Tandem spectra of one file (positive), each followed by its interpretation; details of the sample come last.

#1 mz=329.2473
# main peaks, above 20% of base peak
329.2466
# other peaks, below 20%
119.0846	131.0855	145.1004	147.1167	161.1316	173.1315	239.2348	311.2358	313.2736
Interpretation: Ion formula C22H33O2+; adduct and structure open. Retention time: 7.9 min.
Peaks: m/z 119.0846 C9H11+; m/z 131.0855 C10H11+; m/z 145.1004 C11H13+; m/z 147.1167 C11H15+; m/z 161.1316 C12H17+; m/z 173.1315 C13H17+; m/z 311.2358 C22H31O+ (loss of H2O); m/z 329.2466 C22H33O2+ precursor

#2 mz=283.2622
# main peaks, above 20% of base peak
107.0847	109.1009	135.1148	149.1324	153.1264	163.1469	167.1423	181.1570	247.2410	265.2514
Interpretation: Ion formula C18H35O2+; adduct and structure open. Retention time: 8.9 min.
Peaks: m/z 107.0847 C8H11+; m/z 109.1009 C8H13+; m/z 149.1324 C11H17+; m/z 153.1264 C10H17O+; m/z 167.1423 C11H19O+; m/z 247.2410 C18H31+ (loss of 2 H2O); m/z 265.2514 C18H33O+ (loss of H2O)

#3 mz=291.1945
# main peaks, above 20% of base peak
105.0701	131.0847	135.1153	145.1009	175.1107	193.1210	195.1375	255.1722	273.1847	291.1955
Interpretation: Ion formula C18H27O3+; adduct and structure open. Retention time: 4.3 min.
Peaks: m/z 105.0701 C8H9+; m/z 131.0847 C10H11+; m/z 145.1009 C11H13+; m/z 175.1107 C12H15O+; m/z 193.1210 C12H17O2+ (loss of C6H10O); m/z 195.1375 C12H19O2+ (loss of C6H8O); m/z 273.1847 C18H25O2+ (loss of H2O); m/z 291.1955 C18H27O3+ precursor
Possible structures for C18H26O3 [M+H]+ (probability): Ecklonialactone A, CCC1OC(=O)CCCCC=CCC=CC2C1CC1OC12, p=37%; CCC1OC2C3CC1C2C=CCC=CCCCCC(=O)O3, p=7%; other, p=56%

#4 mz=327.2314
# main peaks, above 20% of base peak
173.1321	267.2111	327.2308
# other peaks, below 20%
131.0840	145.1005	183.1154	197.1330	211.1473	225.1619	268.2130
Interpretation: Ion formula C22H31O2+; adduct and structure open. Retention time: 4.2 min.
Peaks: m/z 145.1005 C11H13+; m/z 173.1321 C13H17+; m/z 197.1330 C15H17+; m/z 211.1473 C16H19+; m/z 267.2111 C20H27+ (loss of C2H4O2); m/z 327.2308 C22H31O2+ precursor

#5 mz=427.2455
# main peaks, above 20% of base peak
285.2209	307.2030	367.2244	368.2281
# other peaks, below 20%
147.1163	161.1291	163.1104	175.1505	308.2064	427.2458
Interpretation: Likely formula C24H36O5 ([M+Na]+, ion C24H36NaO5+). Likely class: Prenol lipids. Retention time: 7.1 min.
Peaks: m/z 147.1163 C11H15+; m/z 285.2209 C20H29O+; m/z 307.2030 C20H28NaO+; m/z 367.2244 C22H32NaO3+ (loss of C2H4O2); m/z 427.2458 C24H36NaO5+ precursor

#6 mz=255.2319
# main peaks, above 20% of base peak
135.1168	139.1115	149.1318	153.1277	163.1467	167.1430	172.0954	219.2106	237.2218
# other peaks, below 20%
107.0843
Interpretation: Ion formula C16H31O2+; adduct and structure open. Retention time: 7.8 min.
Peaks: m/z 135.1168 C10H15+; m/z 139.1115 C9H15O+; m/z 153.1277 C10H17O+; m/z 167.1430 C11H19O+ (loss of C5H12O); m/z 219.2106 C16H27+ (loss of 2 H2O); m/z 237.2218 C16H29O+ (loss of H2O)

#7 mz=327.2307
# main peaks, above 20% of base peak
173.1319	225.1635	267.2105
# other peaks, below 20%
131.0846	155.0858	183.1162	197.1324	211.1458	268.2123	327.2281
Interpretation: Ion formula C22H31O2+; adduct and structure open. Retention time: 6.5 min.
Peaks: m/z 131.0846 C10H11+; m/z 155.0858 C12H11+; m/z 173.1319 C13H17+; m/z 183.1162 C14H15+; m/z 197.1324 C15H17+; m/z 225.1635 C17H21+; m/z 267.2105 C20H27+ (loss of C2H4O2); m/z 327.2281 C22H31O2+ precursor

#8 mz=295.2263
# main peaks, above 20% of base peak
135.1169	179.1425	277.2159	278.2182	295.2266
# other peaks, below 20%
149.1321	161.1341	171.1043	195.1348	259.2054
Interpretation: Likely formula C18H30O3 ([M+H]+, ion C18H31O3+). Retention time: 5.7 min.
Peaks: m/z 135.1169 C10H15+; m/z 149.1321 C11H17+; m/z 179.1425 C12H19O+; m/z 259.2054 C18H27O+ (loss of 2 H2O); m/z 277.2159 C18H29O2+ (loss of H2O); m/z 295.2266 C18H31O3+ precursor

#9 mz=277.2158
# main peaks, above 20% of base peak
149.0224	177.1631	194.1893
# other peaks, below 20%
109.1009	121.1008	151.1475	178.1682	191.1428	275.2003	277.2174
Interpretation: Ion formula C18H29O2+; adduct and structure open. Retention time: 6.1 min.
Peaks: m/z 109.1009 C8H13+; m/z 121.1008 C9H13+; m/z 151.1475 C11H19+; m/z 177.1631 C13H21+; m/z 191.1428 C13H19O+ (loss of C5H10O); m/z 277.2174 C18H29O2+ precursor

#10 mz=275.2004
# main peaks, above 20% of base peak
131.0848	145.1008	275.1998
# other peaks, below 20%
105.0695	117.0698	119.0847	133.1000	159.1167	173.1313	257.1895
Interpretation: Ion formula C18H27O2+; adduct and structure open. Retention time: 4.7 min.
Peaks: m/z 105.0695 C8H9+; m/z 117.0698 C9H9+; m/z 119.0847 C9H11+; m/z 131.0848 C10H11+; m/z 133.1000 C10H13+; m/z 145.1008 C11H13+; m/z 159.1167 C12H15+; m/z 173.1313 C13H17+; m/z 257.1895 C18H25O+ (loss of H2O); m/z 275.1998 C18H27O2+ precursor

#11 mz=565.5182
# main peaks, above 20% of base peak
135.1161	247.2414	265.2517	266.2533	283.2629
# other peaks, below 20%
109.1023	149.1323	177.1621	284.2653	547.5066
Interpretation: Ion formula C36H69O4+; adduct and structure open. Likely class: Fatty Acyls. Retention time: 8.9 min.
Peaks: m/z 135.1161 C10H15+; m/z 149.1323 C11H17+; m/z 247.2414 C18H31+; m/z 265.2517 C18H33O+; m/z 283.2629 C18H35O2+; m/z 547.5066 C36H67O3+ (loss of H2O)

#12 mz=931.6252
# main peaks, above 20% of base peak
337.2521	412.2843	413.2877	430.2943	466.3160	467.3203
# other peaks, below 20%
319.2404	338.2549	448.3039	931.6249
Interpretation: Ion formula C52H87N2O12+; adduct and structure open. Likely class: Steroids and steroid derivatives. Retention time: 3.0 min.
Peaks: m/z 319.2404 C24H31+; m/z 337.2521 C24H33O+; m/z 412.2843 C26H38NO3+; m/z 430.2943 C26H40NO4+; m/z 448.3039 C26H42NO5+; m/z 466.3160 C26H44NO6+; m/z 931.6249 C52H87N2O12+ precursor

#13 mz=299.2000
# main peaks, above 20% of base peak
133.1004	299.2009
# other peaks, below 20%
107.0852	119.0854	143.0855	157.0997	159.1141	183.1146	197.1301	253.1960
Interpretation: Ion formula C20H27O2+; adduct and structure open. Retention time: 4.5 min.
Peaks: m/z 107.0852 C8H11+; m/z 119.0854 C9H11+; m/z 133.1004 C10H13+; m/z 143.0855 C11H11+; m/z 253.1960 C19H25+ (loss of CH2O2); m/z 299.2009 C20H27O2+ precursor

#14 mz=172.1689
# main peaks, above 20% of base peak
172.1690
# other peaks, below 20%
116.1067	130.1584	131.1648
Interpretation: Likely formula C10H21NO ([M+H]+, ion C10H22NO+). Likely class: Carboxylic acids and derivatives. Retention time: 3.3 min.
Peaks: m/z 116.1067 C6H14NO+ (loss of C4H8); m/z 130.1584 C8H20N+ (loss of C2H2O); m/z 172.1690 C10H22NO+ precursor
Possible structures for C10H21NO [M+H]+ (probability): N,N-Dibutylacetamide, CCCCN(CCCC)C(C)=O, p=38%; other, p=62%

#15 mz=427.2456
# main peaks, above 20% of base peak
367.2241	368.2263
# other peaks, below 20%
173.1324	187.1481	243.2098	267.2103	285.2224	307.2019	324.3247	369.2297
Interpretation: Ion formula C24H36NaO5+; adduct and structure open. Retention time: 6.5 min.
Peaks: m/z 267.2103 C20H27+; m/z 285.2224 C20H29O+; m/z 367.2241 C22H32NaO3+ (loss of C2H4O2)

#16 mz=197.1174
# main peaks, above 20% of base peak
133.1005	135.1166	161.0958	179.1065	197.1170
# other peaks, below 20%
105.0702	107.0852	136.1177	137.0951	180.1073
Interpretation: Level 2: Loliolide | C11H16O3 | [M+H]+ | CC1(C)CC(O)CC2(C)OC(=O)C=C12 No standard was run, so an isomer is possible. Retention time: 2.8 min.
Peaks: m/z 105.0702 C8H9+ (loss of C3H8O3); m/z 107.0852 C8H11+ (loss of C3H6O3); m/z 133.1005 C10H13+ (loss of CH2O2 + H2O); m/z 135.1166 C10H15+ (loss of CH2O3); m/z 137.0951 C9H13O+ (loss of C2H4O2); m/z 161.0958 C11H13O+ (loss of 2 H2O); m/z 179.1065 C11H15O2+ (loss of H2O); m/z 197.1170 C11H17O3+ precursor

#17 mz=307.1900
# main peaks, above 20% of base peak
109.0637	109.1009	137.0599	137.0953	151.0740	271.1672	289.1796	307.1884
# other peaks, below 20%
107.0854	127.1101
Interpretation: Ion formula C18H27O4+; adduct and structure open. Retention time: 3.0 min.
Peaks: m/z 107.0854 C8H11+; m/z 109.0637 C7H9O+; m/z 109.1009 C8H13+; m/z 137.0599 C8H9O2+; m/z 137.0953 C9H13O+; m/z 271.1672 C18H23O2+ (loss of 2 H2O); m/z 289.1796 C18H25O3+ (loss of H2O); m/z 307.1884 C18H27O4+ precursor

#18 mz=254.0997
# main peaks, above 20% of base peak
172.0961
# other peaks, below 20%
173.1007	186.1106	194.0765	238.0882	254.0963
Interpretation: Likely formula C10H17NO5 ([M+Na]+, ion C10H17NNaO5+). Likely class: Carboxylic acids and derivatives. Retention time: 9.1 min.
Peaks: m/z 172.0961 C8H14NO3+ (loss of C2H3NaO2)
Possible structures for C10H17NO5 [M+Na]+ (probability): 2-[acetyl(2-acetyloxyethyl)amino]ethyl acetate, CC(=O)OCCN(CCOC(C)=O)C(C)=O, p=42%; (2-acetamido-3-acetyloxybutyl) acetate, CC(=O)NC(COC(C)=O)C(C)OC(C)=O, p=4%; CC(=O)OCC(COC(C)=O)N(C)C(C)=O (in silico), p=3%; other, p=51%

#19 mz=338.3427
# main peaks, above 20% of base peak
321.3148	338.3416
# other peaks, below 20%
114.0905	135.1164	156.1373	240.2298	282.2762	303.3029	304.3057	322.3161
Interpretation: Likely formula C22H43NO ([M+H]+, ion C22H44NO+). Likely class: Fatty Acyls. Retention time: 10.1 min.
Peaks: m/z 114.0905 C6H12NO+; m/z 135.1164 C10H15+; m/z 156.1373 C9H18NO+; m/z 303.3029 C22H39+ (loss of H2O + NH3); m/z 321.3148 C22H41O+ (loss of NH3); m/z 338.3416 C22H44NO+ precursor

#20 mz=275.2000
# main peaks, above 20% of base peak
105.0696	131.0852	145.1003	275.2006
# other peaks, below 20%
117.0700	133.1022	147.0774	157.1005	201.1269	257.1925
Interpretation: Ion formula C18H27O2+; adduct and structure open. Retention time: 4.2 min.
Peaks: m/z 105.0696 C8H9+; m/z 117.0700 C9H9+; m/z 131.0852 C10H11+; m/z 133.1022 C10H13+; m/z 145.1003 C11H13+; m/z 157.1005 C12H13+; m/z 201.1269 C14H17O+ (loss of C4H10O); m/z 275.2006 C18H27O2+ precursor

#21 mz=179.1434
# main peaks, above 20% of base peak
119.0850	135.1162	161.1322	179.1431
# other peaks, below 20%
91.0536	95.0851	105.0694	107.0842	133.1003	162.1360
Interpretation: Ion formula C12H19O+; adduct and structure open. Retention time: 3.9 min.
Peaks: m/z 91.0536 C7H7+ (loss of C5H12O); m/z 95.0851 C7H11+ (loss of C5H8O); m/z 105.0694 C8H9+ (loss of C4H10O); m/z 119.0850 C9H11+ (loss of C3H8O); m/z 133.1003 C10H13+ (loss of C2H6O); m/z 135.1162 C10H15+ (loss of C2H4O); m/z 161.1322 C12H17+ (loss of H2O); m/z 179.1431 C12H19O+ precursor

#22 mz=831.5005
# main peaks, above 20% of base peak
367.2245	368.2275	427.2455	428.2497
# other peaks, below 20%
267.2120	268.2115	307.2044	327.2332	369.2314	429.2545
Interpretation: Ion formula C48H72NaO10+; adduct and structure open. Retention time: 6.5 min.
Peaks: m/z 267.2120 C20H27+

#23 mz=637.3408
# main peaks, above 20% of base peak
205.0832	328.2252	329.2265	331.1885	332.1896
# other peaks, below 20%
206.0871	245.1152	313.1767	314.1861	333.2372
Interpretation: No annotation. Retention time: 4.6 min.

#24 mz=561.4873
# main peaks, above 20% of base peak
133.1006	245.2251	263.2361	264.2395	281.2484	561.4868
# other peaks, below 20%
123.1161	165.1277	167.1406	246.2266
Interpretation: Ion formula C36H65O4+; adduct and structure open. Likely class: Fatty Acyls. Retention time: 8.1 min.
Peaks: m/z 123.1161 C9H15+; m/z 133.1006 C10H13+; m/z 165.1277 C11H17O+; m/z 245.2251 C18H29+; m/z 263.2361 C18H31O+; m/z 281.2484 C18H33O2+; m/z 561.4868 C36H65O4+ precursor

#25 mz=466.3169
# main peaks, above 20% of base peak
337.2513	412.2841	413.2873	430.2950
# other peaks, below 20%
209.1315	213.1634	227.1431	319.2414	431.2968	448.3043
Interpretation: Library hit: glycocholic acid; C26H43NO6; [M+H]+; CC(CCC(O)=NCC(=O)O)C1CCC2C3C(O)CC4CC(O)CCC4(C)C3CC(O)C12C. No standard was run, so an isomer is possible. (Steroids and steroid derivatives). Retention time: 3.1 min.
Peaks: m/z 209.1315 C16H17+; m/z 213.1634 C16H21+; m/z 227.1431 C16H19O+; m/z 319.2414 C24H31+; m/z 337.2513 C24H33O+; m/z 412.2841 C26H38NO3+ (loss of 3 H2O); m/z 430.2950 C26H40NO4+ (loss of 2 H2O); m/z 448.3043 C26H42NO5+ (loss of H2O)

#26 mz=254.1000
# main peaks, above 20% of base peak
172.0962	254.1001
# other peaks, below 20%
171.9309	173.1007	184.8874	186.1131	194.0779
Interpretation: Likely formula C10H17NO5 ([M+Na]+, ion C10H17NNaO5+). Likely class: Carboxylic acids and derivatives. Retention time: 10.2 min.
Peaks: m/z 172.0962 C8H14NO3+ (loss of C2H3NaO2); m/z 186.1131 C9H16NO3+ (loss of CHNaO2); m/z 194.0779 C8H13NNaO3+ (loss of C2H4O2); m/z 254.1001 C10H17NNaO5+ precursor
Possible structures for C10H17NO5 [M+Na]+ (probability): 2-[acetyl(2-acetyloxyethyl)amino]ethyl acetate, CC(=O)OCCN(CCOC(C)=O)C(C)=O, p=42%; (2-acetamido-3-acetyloxybutyl) acetate, CC(=O)NC(COC(C)=O)C(C)OC(C)=O, p=4%; CC(=O)OCC(COC(C)=O)N(C)C(C)=O (in silico), p=3%; other, p=51%

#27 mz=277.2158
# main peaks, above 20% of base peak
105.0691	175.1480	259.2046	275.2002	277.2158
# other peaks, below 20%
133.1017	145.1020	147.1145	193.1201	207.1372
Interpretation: Ion formula C18H29O2+; adduct and structure open. Retention time: 5.5 min.
Peaks: m/z 105.0691 C8H9+; m/z 133.1017 C10H13+; m/z 145.1020 C11H13+; m/z 175.1480 C13H19+; m/z 207.1372 C13H19O2+ (loss of C5H10); m/z 259.2046 C18H27O+ (loss of H2O); m/z 277.2158 C18H29O2+ precursor

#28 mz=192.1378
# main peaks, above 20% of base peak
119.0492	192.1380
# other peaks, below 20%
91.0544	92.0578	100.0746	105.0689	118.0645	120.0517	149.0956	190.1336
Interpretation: Ion formula C12H18NO+; adduct and structure open. Likely class: Benzene and substituted derivatives. Retention time: 3.2 min.
Peaks: m/z 91.0544 C7H7+; m/z 100.0746 C5H10NO+ (loss of C7H8); m/z 118.0645 C8H8N+ (loss of C4H10O); m/z 119.0492 C8H7O+ (loss of C4H11N); m/z 149.0956 C10H13O+ (loss of C2H5N)

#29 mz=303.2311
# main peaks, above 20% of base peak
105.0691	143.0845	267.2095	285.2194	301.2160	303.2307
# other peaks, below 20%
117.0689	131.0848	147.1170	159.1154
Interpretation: Ion formula C20H31O2+; adduct and structure open. Retention time: 5.6 min.
Peaks: m/z 105.0691 C8H9+; m/z 117.0689 C9H9+; m/z 131.0848 C10H11+; m/z 143.0845 C11H11+; m/z 147.1170 C11H15+; m/z 267.2095 C20H27+ (loss of 2 H2O); m/z 285.2194 C20H29O+ (loss of H2O); m/z 303.2307 C20H31O2+ precursor

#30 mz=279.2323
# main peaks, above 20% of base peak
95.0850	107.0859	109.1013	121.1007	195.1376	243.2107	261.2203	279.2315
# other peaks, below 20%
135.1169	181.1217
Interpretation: Ion formula C18H31O2+; adduct and structure open. Retention time: 7.6 min.
Peaks: m/z 95.0850 C7H11+; m/z 107.0859 C8H11+; m/z 109.1013 C8H13+; m/z 121.1007 C9H13+; m/z 135.1169 C10H15+; m/z 181.1217 C11H17O2+ (loss of C7H14); m/z 195.1376 C12H19O2+ (loss of C6H12); m/z 243.2107 C18H27+ (loss of 2 H2O); m/z 261.2203 C18H29O+ (loss of H2O); m/z 279.2315 C18H31O2+ precursor

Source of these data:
Sample origin: Cyanobacteria
Acquired on: maXis
Data set: Cyanobacteria Plate 32 33 34
MassIVE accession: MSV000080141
